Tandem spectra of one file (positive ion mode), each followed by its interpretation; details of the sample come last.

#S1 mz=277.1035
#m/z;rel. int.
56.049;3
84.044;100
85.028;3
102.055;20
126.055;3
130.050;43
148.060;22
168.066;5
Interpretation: Level 2: .gamma.-Glutamyl-L-glutamic Acid | C10H16N2O7 | [M+H]+ | C(CC(=O)O)C(NC(=O)CCC(N)C(=O)O)C(=O)O. (Organic acids and derivatives / Carboxylic acids and derivatives). Elutes at 65 s.
Peaks: 56.049 = C3H6N+; 84.044 = C4H6NO+ (loss of C6H11NO6); 85.028 = C4H5O2+ (loss of C6H12N2O5); 102.055 = C4H8NO2+ (piece *CCC(N)C(=O)O); 130.050 = C5H8NO3+ (piece *C(=O)CCC(N)C(=O)O); 148.060 = C5H10NO4+ (piece *NC(CCC(=O)O)C(=O)O); 168.066 = C8H10NO3+ (loss of C2H7NO4)

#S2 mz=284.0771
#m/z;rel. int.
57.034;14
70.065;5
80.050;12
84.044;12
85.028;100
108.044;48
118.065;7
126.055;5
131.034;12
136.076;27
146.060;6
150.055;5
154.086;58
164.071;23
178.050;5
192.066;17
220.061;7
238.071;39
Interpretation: The ion is C12H14NO7+. Elutes at 74 s.
Peaks: 57.034 = C3H5O+; 70.065 = C4H8N+; 80.050 = C5H6N+; 84.044 = C4H6NO+; 85.028 = C4H5O2+ (loss of C8H9NO5); 108.044 = C6H6NO+ (loss of C6H8O6); 118.065 = C8H8N+ (loss of C4H6O7); 126.055 = C6H8NO2+ (loss of C6H6O5); 131.034 = C5H7O4+ (loss of C7H7NO3); 136.076 = C8H10NO+ (loss of C4H4O6); 146.060 = C9H8NO+ (loss of C3H6O6); 150.055 = C8H8NO2+ (loss of C4H6O5); 154.086 = C8H12NO2+ (loss of C4H2O5); 164.071 = C9H10NO2+ (loss of C3H4O5); 178.050 = C9H8NO3+ (loss of C3H6O4); 192.066 = C10H10NO3+ (loss of C2H4O4); 220.061 = C11H10NO4+ (loss of CH2O2 + H2O); 238.071 = C11H12NO5+ (loss of CH2O2)

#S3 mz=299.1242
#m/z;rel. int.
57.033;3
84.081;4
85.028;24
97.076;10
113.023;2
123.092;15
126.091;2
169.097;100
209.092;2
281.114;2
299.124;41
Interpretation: The ion is C13H19N2O6+. Class: Carboxylic acids and derivatives. Elutes at 68 s.
Peaks: 85.028 = C4H5O2+; 97.076 = C5H9N2+; 123.092 = C7H11N2+ (loss of C6H8O6); 169.097 = C8H13N2O2+ (loss of C5H6O4); 299.124 = precursor

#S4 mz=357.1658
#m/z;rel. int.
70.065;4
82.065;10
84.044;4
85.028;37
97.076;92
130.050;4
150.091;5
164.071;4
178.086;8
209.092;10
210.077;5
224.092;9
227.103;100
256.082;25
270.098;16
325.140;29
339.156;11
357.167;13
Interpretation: Formula C16H24N2O7 ([M+H]+), rings plus double bonds: 6. No structure assigned. Elutes at 54 s.
Peaks: 70.065 = C4H8N+; 82.065 = C5H8N+; 84.044 = C4H6NO+; 85.028 = C4H5O2+; 97.076 = C5H9N2+; 130.050 = C5H8NO3+; 150.091 = C9H12NO+; 178.086 = C10H12NO2+ (loss of C6H13NO5); 209.092 = C10H13N2O3+ (loss of C6H12O4); 210.077 = C10H12NO4+ (loss of C6H13NO3); 224.092 = C11H14NO4+ (loss of C5H11NO3); 227.103 = C10H15N2O4+ (loss of C6H10O3); 256.082 = C11H14NO6+ (loss of C5H11NO); 270.098 = C12H16NO6+ (loss of C4H9NO); 339.156 = C16H23N2O6+ (loss of H2O); 357.167 = precursor

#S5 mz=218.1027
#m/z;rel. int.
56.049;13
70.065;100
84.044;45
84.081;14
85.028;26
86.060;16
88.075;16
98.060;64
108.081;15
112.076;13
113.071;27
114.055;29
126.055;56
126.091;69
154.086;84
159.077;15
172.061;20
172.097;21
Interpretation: C9H16NO5+; most likely C9H15NO5 as [M+H]+. No structure assigned. Class: Carboxylic acids and derivatives. Elutes at 66 s.
Chance of each structure for C9H15NO5 [M+H]+: 2-morpholin-4-ylpentanedioic acid, O=C(O)CCC(C(=O)O)N1CCOCC1 0.27; other 0.73
Peaks: 56.049 = C3H6N+ (loss of C6H10O5); 70.065 = C4H8N+ (loss of C5H8O5); 84.044 = C4H6NO+ (loss of C5H10O4); 84.081 = C5H10N+ (loss of C4H6O5); 85.028 = C4H5O2+ (loss of C5H11NO3); 86.060 = C4H8NO+ (loss of C5H8O4); 88.075 = C4H10NO+ (loss of C5H6O4); 98.060 = C5H8NO+ (loss of C4H8O4); 108.081 = C7H10N+ (loss of C2H6O5); 112.076 = C6H10NO+ (loss of C3H6O4); 114.055 = C5H8NO2+ (loss of C4H8O3); 126.055 = C6H8NO2+ (loss of C3H8O3); 126.091 = C7H12NO+ (loss of C2H4O4); 154.086 = C8H12NO2+ (loss of CH2O2 + H2O); 172.061 = C7H10NO4+ (loss of C2H6O); 172.097 = C8H14NO3+ (loss of CH2O2)

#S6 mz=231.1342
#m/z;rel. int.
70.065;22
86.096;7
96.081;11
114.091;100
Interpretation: C10H19N2O4+; most likely C10H18N2O4 as [M+H]+. No structure assigned. Class: Carboxylic acids and derivatives. Elutes at 67 s.
Peaks: 70.065 = C4H8N+ (loss of C6H11NO4); 86.096 = C5H12N+ (loss of C5H7NO4); 96.081 = C6H10N+ (loss of C4H9NO4); 114.091 = C6H12NO+ (loss of C4H7NO3)

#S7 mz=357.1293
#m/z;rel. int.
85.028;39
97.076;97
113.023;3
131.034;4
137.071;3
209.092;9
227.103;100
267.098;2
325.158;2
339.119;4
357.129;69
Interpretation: Best ion formula, uncertain: C15H21N2O8+. This ion alone may not settle the call. Elutes at 69 s.
Peaks: 85.028 = C4H5O2+; 97.076 = C5H9N2+; 209.092 = C10H13N2O3+ (loss of C5H8O5); 227.103 = C10H15N2O4+ (loss of C5H6O4); 339.119 = C15H19N2O7+ (loss of H2O); 357.129 = precursor

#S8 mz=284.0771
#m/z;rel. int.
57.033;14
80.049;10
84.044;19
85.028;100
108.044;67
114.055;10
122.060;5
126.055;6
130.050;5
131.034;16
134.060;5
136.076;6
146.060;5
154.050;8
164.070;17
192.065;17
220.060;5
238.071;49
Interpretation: The ion is C12H14NO7+. Elutes at 55 s.
Peaks: 57.033 = C3H5O+; 80.049 = C5H6N+; 84.044 = C4H6NO+; 85.028 = C4H5O2+ (loss of C8H9NO5); 108.044 = C6H6NO+ (loss of C6H8O6); 114.055 = C5H8NO2+ (loss of C7H6O5); 122.060 = C7H8NO+ (loss of C5H6O6); 126.055 = C6H8NO2+ (loss of C6H6O5); 130.050 = C5H8NO3+ (loss of C7H6O4); 131.034 = C5H7O4+ (loss of C7H7NO3); 134.060 = C8H8NO+ (loss of C4H6O6); 136.076 = C8H10NO+ (loss of C4H4O6); 146.060 = C9H8NO+ (loss of C3H6O6); 154.050 = C7H8NO3+ (loss of C5H6O4); 164.070 = C9H10NO2+ (loss of C3H4O5); 192.065 = C10H10NO3+ (loss of C2H4O4); 220.060 = C11H10NO4+ (loss of CH2O2 + H2O); 238.071 = C11H12NO5+ (loss of CH2O2)

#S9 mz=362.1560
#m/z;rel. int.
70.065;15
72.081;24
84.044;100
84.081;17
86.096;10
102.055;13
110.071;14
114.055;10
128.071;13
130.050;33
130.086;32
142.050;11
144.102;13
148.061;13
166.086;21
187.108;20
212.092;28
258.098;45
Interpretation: C14H24N3O8+; most likely C14H23N3O8 as [M+H]+. No structure assigned. Elutes at 74 s.
Peaks: 70.065 = C4H8N+; 72.081 = C4H10N+; 84.044 = C4H6NO+; 84.081 = C5H10N+; 86.096 = C5H12N+; 102.055 = C4H8NO2+; 110.071 = C5H8N3+; 114.055 = C5H8NO2+; 128.071 = C6H10NO2+; 130.050 = C5H8NO3+; 130.086 = C6H12NO2+; 142.050 = C6H8NO3+; 144.102 = C7H14NO2+; 148.061 = C5H10NO4+; 166.086 = C9H12NO2+ (loss of C5H12N2O6); 187.108 = C8H15N2O3+ (loss of C6H9NO5); 212.092 = C10H14NO4+ (loss of C4H10N2O4); 258.098 = C11H16NO6+ (loss of C3H8N2O2)

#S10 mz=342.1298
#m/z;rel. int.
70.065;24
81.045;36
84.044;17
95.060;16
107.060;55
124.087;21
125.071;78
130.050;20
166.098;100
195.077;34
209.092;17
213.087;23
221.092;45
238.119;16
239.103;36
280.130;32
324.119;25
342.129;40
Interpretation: Best ion formula, uncertain: C14H20N3O7+. Elutes at 66 s.
Peaks: 70.065 = C4H8N+; 81.045 = C4H5N2+; 84.044 = C4H6NO+; 95.060 = C5H7N2+; 107.060 = C6H7N2+; 124.087 = C6H10N3+; 125.071 = C6H9N2O+; 130.050 = C5H8NO3+; 166.098 = C8H12N3O+ (loss of C6H8O6); 195.077 = C9H11N2O3+ (loss of C5H9NO4); 209.092 = C10H13N2O3+ (loss of C4H7NO4); 213.087 = C9H13N2O4+ (loss of C5H7NO3); 221.092 = C11H13N2O3+ (loss of C3H7NO4); 238.119 = C11H16N3O3+ (loss of C3H4O4); 239.103 = C11H15N2O4+ (loss of C3H5NO3); 280.130 = C13H18N3O4+ (loss of CH2O3); 324.119 = C14H18N3O6+ (loss of H2O); 342.129 = precursor

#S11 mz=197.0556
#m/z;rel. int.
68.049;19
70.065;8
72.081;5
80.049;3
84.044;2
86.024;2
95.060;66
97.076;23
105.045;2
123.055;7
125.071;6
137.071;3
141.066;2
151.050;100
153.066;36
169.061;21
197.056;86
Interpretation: C8H9N2O4+; most likely C8H8N2O4 as [M+H]+. No structure assigned. Elutes at 70 s.
Peaks: 68.049 = C4H6N+ (loss of C4H3NO4); 95.060 = C5H7N2+ (loss of C3H2O4); 97.076 = C5H9N2+ (loss of C3O4); 123.055 = C6H7N2O+ (loss of C2H2O3); 125.071 = C6H9N2O+ (loss of C2O3); 151.050 = C7H7N2O2+ (loss of CH2O2); 153.066 = C7H9N2O2+ (loss of CO2); 169.061 = C7H9N2O3+ (loss of CO); 197.056 = precursor

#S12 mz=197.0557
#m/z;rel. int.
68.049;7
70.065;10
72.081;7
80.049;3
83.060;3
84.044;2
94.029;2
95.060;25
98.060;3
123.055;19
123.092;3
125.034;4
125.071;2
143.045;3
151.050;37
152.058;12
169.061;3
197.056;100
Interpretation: C8H9N2O4+; most likely C8H8N2O4 as [M+H]+. No structure assigned. Elutes at 64 s.
Peaks: 68.049 = C4H6N+ (loss of C4H3NO4); 80.049 = C5H6N+ (loss of C3H3NO4); 83.060 = C4H7N2+ (loss of C4H2O4); 84.044 = C4H6NO+ (loss of C4H3NO3); 94.029 = C5H4NO+ (loss of C3H5NO3); 95.060 = C5H7N2+ (loss of C3H2O4); 98.060 = C5H8NO+ (loss of C3HNO3); 123.055 = C6H7N2O+ (loss of C2H2O3); 125.034 = C5H5N2O2+ (loss of C3H4O2); 125.071 = C6H9N2O+ (loss of C2O3); 143.045 = C5H7N2O3+ (loss of C3H2O); 151.050 = C7H7N2O2+ (loss of CH2O2); 152.058 = C7H8N2O2+•; 169.061 = C7H9N2O3+ (loss of CO); 197.056 = precursor

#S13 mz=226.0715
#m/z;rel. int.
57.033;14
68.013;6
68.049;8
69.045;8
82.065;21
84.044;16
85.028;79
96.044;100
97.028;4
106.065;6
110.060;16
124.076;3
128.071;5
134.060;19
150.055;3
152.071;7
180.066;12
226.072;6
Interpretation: The ion is C10H12NO5+. Elutes at 54 s.
Peaks: 57.033 = C3H5O+ (loss of C7H7NO4); 68.013 = C3H2NO+ (loss of C7H10O4); 68.049 = C4H6N+ (loss of C6H6O5); 82.065 = C5H8N+ (loss of C5H4O5); 84.044 = C4H6NO+ (loss of C6H6O4); 85.028 = C4H5O2+ (loss of C6H7NO3); 96.044 = C5H6NO+ (loss of C5H6O4); 97.028 = C5H5O2+ (loss of C5H7NO3); 106.065 = C7H8N+ (loss of C3H4O5); 110.060 = C6H8NO+ (loss of C4H4O4); 128.071 = C6H10NO2+ (loss of C4H2O3); 134.060 = C8H8NO+ (loss of C2H4O4); 152.071 = C8H10NO2+ (loss of C2H2O3); 180.066 = C9H10NO3+ (loss of CH2O2); 226.072 = precursor

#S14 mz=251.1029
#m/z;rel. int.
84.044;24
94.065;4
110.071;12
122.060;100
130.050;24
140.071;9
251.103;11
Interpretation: The ion is C12H15N2O4+. Class: Carboxylic acids and derivatives. Elutes at 74 s.
Peaks: 84.044 = C4H6NO+ (loss of C8H9NO3); 94.065 = C6H8N+ (loss of C6H7NO4); 122.060 = C7H8NO+ (loss of C5H7NO3); 130.050 = C5H8NO3+ (loss of C7H7NO); 140.071 = C7H10NO2+ (loss of C5H5NO2); 251.103 = precursor

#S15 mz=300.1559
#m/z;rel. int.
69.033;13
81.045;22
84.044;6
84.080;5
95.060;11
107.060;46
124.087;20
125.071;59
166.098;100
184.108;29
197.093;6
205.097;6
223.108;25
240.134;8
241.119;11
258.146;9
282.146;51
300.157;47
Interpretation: The ion is C13H22N3O5+. Elutes at 61 s.
Peaks: 69.033 = C4H5O+; 81.045 = C4H5N2+; 84.044 = C4H6NO+; 84.080 = C5H10N+; 95.060 = C5H7N2+; 107.060 = C6H7N2+ (loss of C7H15NO5); 124.087 = C6H10N3+ (loss of C7H12O5); 125.071 = C6H9N2O+ (loss of C7H13NO4); 166.098 = C8H12N3O+ (loss of C5H10O4); 184.108 = C8H14N3O2+ (loss of C5H8O3); 197.093 = C9H13N2O3+ (loss of C4H9NO2); 205.097 = C11H13N2O2+ (loss of C2H9NO3); 223.108 = C11H15N2O3+ (loss of C2H7NO2); 240.134 = C11H18N3O3+ (loss of C2H4O2); 241.119 = C11H17N2O4+ (loss of C2H5NO); 258.146 = C11H20N3O4+ (loss of C2H2O); 300.157 = precursor

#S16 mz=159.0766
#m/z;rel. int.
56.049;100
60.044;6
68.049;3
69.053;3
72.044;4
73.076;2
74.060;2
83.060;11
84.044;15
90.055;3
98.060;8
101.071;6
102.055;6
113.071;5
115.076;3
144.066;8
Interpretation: The ion is C6H11N2O3+. Elutes at 50 s.
Peaks: 56.049 = C3H6N+ (loss of C3H5NO3); 60.044 = C2H6NO+ (loss of C4H5NO2); 72.044 = C3H6NO+ (loss of C3H5NO2); 83.060 = C4H7N2+ (loss of C2H4O3); 84.044 = C4H6NO+ (loss of C2H5NO2); 98.060 = C5H8NO+ (loss of CH3NO2); 101.071 = C4H9N2O+ (loss of C2H2O2); 102.055 = C4H8NO2+ (loss of C2H3NO); 113.071 = C5H9N2O+ (loss of CH2O2)

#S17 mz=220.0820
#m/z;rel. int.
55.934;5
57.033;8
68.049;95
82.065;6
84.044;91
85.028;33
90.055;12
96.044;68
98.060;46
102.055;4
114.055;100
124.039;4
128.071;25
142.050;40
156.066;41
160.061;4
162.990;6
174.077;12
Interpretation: C8H14NO6+; most likely C8H13NO6 as [M+H]+. No structure assigned. Class: Carboxylic acids and derivatives. Elutes at 63 s.
Chance of each structure for C8H13NO6 [M+H]+: 2-[(2-methoxyacetyl)amino]pentanedioic acid, COCC(=O)NC(CCC(=O)O)C(=O)O 0.37; other 0.63
Peaks: 57.033 = C3H5O+ (loss of C5H9NO5); 68.049 = C4H6N+ (loss of C4H8O6); 82.065 = C5H8N+ (loss of C3H6O6); 84.044 = C4H6NO+ (loss of C4H8O5); 85.028 = C4H5O2+ (loss of C4H9NO4); 90.055 = C3H8NO2+ (loss of C5H6O4); 96.044 = C5H6NO+ (loss of C3H8O5); 98.060 = C5H8NO+ (loss of C3H6O5); 114.055 = C5H8NO2+ (loss of C3H6O4); 128.071 = C6H10NO2+ (loss of C2H4O4); 142.050 = C6H8NO3+ (loss of C2H6O3); 156.066 = C7H10NO3+ (loss of CH2O2 + H2O); 174.077 = C7H12NO4+ (loss of CH2O2)

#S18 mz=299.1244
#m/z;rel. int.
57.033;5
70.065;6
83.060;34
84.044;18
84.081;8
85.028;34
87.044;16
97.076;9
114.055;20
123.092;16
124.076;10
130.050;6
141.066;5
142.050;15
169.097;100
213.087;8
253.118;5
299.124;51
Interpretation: The ion is C13H19N2O6+. Class: Carboxylic acids and derivatives. Elutes at 75 s.
Peaks: 57.033 = C3H5O+; 70.065 = C4H8N+; 83.060 = C4H7N2+; 84.044 = C4H6NO+; 84.081 = C5H10N+; 85.028 = C4H5O2+; 87.044 = C4H7O2+; 97.076 = C5H9N2+; 114.055 = C5H8NO2+ (loss of C8H11NO4); 123.092 = C7H11N2+ (loss of C6H8O6); 124.076 = C7H10NO+ (loss of C6H9NO5); 130.050 = C5H8NO3+ (loss of C8H11NO3); 141.066 = C6H9N2O2+ (loss of C7H10O4); 142.050 = C6H8NO3+ (loss of C7H11NO3); 169.097 = C8H13N2O2+ (loss of C5H6O4); 213.087 = C9H13N2O4+ (loss of C4H6O2); 253.118 = C12H17N2O4+ (loss of CH2O2); 299.124 = precursor

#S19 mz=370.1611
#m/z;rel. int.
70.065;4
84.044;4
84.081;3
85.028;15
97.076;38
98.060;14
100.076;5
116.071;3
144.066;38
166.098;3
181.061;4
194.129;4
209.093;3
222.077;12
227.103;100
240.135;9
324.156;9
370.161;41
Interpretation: Best ion formula, uncertain: C16H24N3O7+. Class: Carboxylic acids and derivatives. Elutes at 74 s.
Peaks: 70.065 = C4H8N+; 84.044 = C4H6NO+; 85.028 = C4H5O2+; 97.076 = C5H9N2+; 98.060 = C5H8NO+; 100.076 = C5H10NO+; 144.066 = C6H10NO3+; 222.077 = C11H12NO4+ (loss of C5H12N2O3); 227.103 = C10H15N2O4+ (loss of C6H9NO3); 240.135 = C11H18N3O3+ (loss of C5H6O4); 324.156 = C15H22N3O5+ (loss of CH2O2); 370.161 = precursor

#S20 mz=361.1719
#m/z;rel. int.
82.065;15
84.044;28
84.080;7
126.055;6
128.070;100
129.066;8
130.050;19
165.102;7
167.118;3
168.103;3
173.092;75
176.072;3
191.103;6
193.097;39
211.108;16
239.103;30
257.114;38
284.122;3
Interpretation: C14H25N4O7+; most likely C14H24N4O7 as [M+H]+. No structure assigned. Elutes at 61 s.
Peaks: 82.065 = C5H8N+; 84.044 = C4H6NO+; 84.080 = C5H10N+; 126.055 = C6H8NO2+; 128.070 = C6H10NO2+; 129.066 = C5H9N2O2+; 130.050 = C5H8NO3+; 165.102 = C9H13N2O+ (loss of C5H12N2O6); 173.092 = C7H13N2O3+ (loss of C7H12N2O4); 191.103 = C7H15N2O4+ (loss of C7H10N2O3); 193.097 = C10H13N2O2+ (loss of C4H12N2O5); 211.108 = C10H15N2O3+ (loss of C4H10N2O4); 239.103 = C11H15N2O4+ (loss of C3H10N2O3); 257.114 = C11H17N2O5+ (loss of C3H8N2O2)

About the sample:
Sample origin: Amycolatopsis japonicum
Mass spectrometer: Orbitrap ID-X
Preparation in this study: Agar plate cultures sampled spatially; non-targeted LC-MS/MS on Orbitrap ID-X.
Setting: agar plate
Genotype: EDDS gene deletion mutant
Title: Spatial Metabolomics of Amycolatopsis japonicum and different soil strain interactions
